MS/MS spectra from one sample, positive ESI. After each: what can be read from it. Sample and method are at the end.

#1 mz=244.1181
70.0655  0.13 [C4H8N+ loss of C7H10O5]
72.0812  0.11 [C4H10N+ loss of C7H8O5]
84.0810  0.15 [C5H10N+ loss of C6H8O5]
86.0965  0.24 [C5H12N+ loss of C6H6O5]
100.0759  0.12 [C5H10NO+ loss of C6H8O4]
101.0599  0.22 [C5H9O2+ loss of C6H9NO3]
112.0759  0.13 [C6H10NO+ loss of C5H8O4]
120.0812  0.12 [C8H10N+ loss of C3H8O5]
129.1026  0.16
138.0916  0.29 [C8H12NO+ loss of C3H6O4]
180.1021  0.66 [C10H14NO2+ loss of CH2O2 + H2O]
198.1129  1.00 [C10H16NO3+ loss of CH2O2]
226.1074  0.47 [C11H16NO4+ loss of H2O]
244.1184  0.46 [C11H18NO5+ (precursor)]
Call: The ion is C11H18NO5+. RT = 78 s

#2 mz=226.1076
55.0547  0.20 [C4H7+ loss of C7H9NO4]
85.0286  0.07 [C4H5O2+ loss of C7H11NO2]
86.0966  0.05 [C5H12N+ loss of C6H4O4]
90.9767  0.17
101.0598  0.20 [C5H9O2+ loss of C6H7NO2]
126.0552  0.58 [C6H8NO2+ loss of C5H8O2]
180.1021  0.04 [C10H14NO2+ loss of CH2O2]
181.0862  0.04 [C10H13O3+ loss of CH3NO]
181.0974  0.09
182.0815  0.06 [C9H12NO3+ loss of C2H4O]
208.0972  0.07 [C11H14NO3+ loss of H2O]
208.1085  0.05
210.0765  0.06 [C10H12NO4+ loss of CH4]
226.1075  1.00 [C11H16NO4+ (precursor)]
Call: The ion is C11H16NO4+. RT = 81 s

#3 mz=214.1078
67.0546  0.12 [C5H7+ loss of C5H9NO4]
70.0655  0.15 [C4H8N+ loss of C6H8O4]
84.0445  0.19 [C4H6NO+ loss of C6H10O3]
85.0649  0.45 [C5H9O+ loss of C5H7NO3]
88.0758  0.21 [C4H10NO+ loss of C6H6O3]
130.0503  0.82 [C5H8NO3+ loss of C5H8O]
151.0756  0.17 [C9H11O2+ loss of CH5NO2]
156.1021  0.50 [C8H14NO2+ loss of C2H2O2]
168.1021  1.00 [C9H14NO2+ loss of CH2O2]
170.0813  0.35 [C8H12NO3+ loss of C2H4O]
174.1127  0.27
196.0972  0.28 [C10H14NO3+ loss of H2O]
197.0814  0.21 [C10H13O4+ loss of NH3]
214.1075  0.39 [C10H16NO4+ (precursor)]
Call: C10H16NO4+; most likely C10H15NO4 as [M+H]+. No structure assigned. RT = 81 s.
Chance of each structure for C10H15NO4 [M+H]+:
- kainic acid, C=C(C)C1CNC(C(=O)O)C1CC(=O)O, p=0.17
- 1-(3-methylbutanoyl)-5-oxopyrrolidine-2-carboxylic acid, CC(C)CC(=O)N1C(=O)CCC1C(=O)O, p=0.06
- something else, p=0.77

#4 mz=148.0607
75.0266  0.09
84.0445  1.00 [C4H6NO+ loss of CH2O2 + H2O]
87.0441  0.06 [C4H7O2+ loss of CH3NO2]
88.9526  0.11
89.9398  0.07
97.0078  0.09
102.0551  0.42 [C4H8NO2+ loss of CH2O2]
107.9505  0.13
122.0195  0.08
125.9613  0.06
130.0084  0.10
130.0503  0.22 [C5H8NO3+ loss of H2O]
130.9668  0.23
148.0608  0.08 [C5H10NO4+ (precursor)]
Call: [M+H]+ of C5H9NO4: glutamic acid, NC(CCC(=O)O)C(=O)O. RT = 81 s.
Chance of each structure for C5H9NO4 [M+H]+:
- glutamic acid, NC(CCC(=O)O)C(=O)O, p=0.92
- something else, p=0.08

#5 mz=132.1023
69.0702  0.05 [C5H9+ loss of CH5NO2]
72.9374  0.23
86.0965  1.00 [C5H12N+ loss of CH2O2]
87.0999  0.07
90.9478  0.08
99.0035  0.04
113.9639  0.17
122.0195  0.09
132.1023  0.05 [C6H14NO2+ (precursor)]
Call: C6H14NO2+; most likely C6H13NO2 as [M+H]+. No structure assigned. RT = 82 s.
Chance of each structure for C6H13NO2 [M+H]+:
- Leucine, CC(C)CC(N)C(=O)O, p=0.29
- Isoleucine, CCC(C)C(N)C(=O)O, p=0.12
- Norleucine, CCCCC(N)C(=O)O, p=0.05
- something else, p=0.54
